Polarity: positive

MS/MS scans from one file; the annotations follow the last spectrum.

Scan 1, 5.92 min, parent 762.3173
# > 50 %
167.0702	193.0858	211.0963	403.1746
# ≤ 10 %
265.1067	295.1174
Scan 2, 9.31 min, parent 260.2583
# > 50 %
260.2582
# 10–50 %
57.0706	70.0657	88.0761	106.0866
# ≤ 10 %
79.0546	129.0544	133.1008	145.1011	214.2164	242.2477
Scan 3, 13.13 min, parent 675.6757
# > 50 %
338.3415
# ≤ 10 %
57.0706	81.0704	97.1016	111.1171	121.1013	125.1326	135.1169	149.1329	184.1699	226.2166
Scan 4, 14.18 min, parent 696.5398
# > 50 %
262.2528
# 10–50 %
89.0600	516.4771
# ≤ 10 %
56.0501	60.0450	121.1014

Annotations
1 (762.3173): Ion C34H52NO18+, likely [M+NH4]+ of C34H48O18; structure open.
Candidates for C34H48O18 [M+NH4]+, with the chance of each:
- COc1cc(C=CCO)cc(OC)c1OC(COC1OC(CO)C(O)C(O)C1O)Cc1cc(OC)c(OC2OC(CO)C(O)C(O)C2O)c(OC)c1: 7%
- COc1cc(C=CCOC2OC(CO)C(O)C(O)C2O)cc(OC)c1OC(CO)Cc1cc(OC)c(OC2OC(CO)C(O)C(O)C2O)c(OC)c1 (in silico): 3%
- something else: 90%
Peak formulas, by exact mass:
- 167.0702: C9H11O3+
- 193.0858: C11H13O3+
- 211.0963: C11H15O4+
- 403.1746: C22H27O7+
2 (260.2583): The ion is C15H34NO2+.
Peak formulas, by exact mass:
- 57.0706: C4H9+
- 79.0546: C6H7+
- 214.2164: C13H28NO+
- 242.2477: C15H32NO+
- 260.2582: precursor
3 (675.6757): The ion is C44H87N2O2+.
Peak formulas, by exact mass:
- 81.0704: C6H9+
- 97.1016: C7H13+
- 111.1171: C8H15+
- 121.1013: C9H13+
- 125.1326: C9H17+
- 135.1169: C10H15+
- 338.3415: C22H44NO+
4 (696.5398): The ion is C40H74NO8+. Class: Sphingolipids.
Peak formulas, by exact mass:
- 56.0501: C3H6N+
- 60.0450: C2H6NO+
- 121.1014: C9H13+
- 262.2528: C18H32N+
- 516.4771: C34H62NO2+
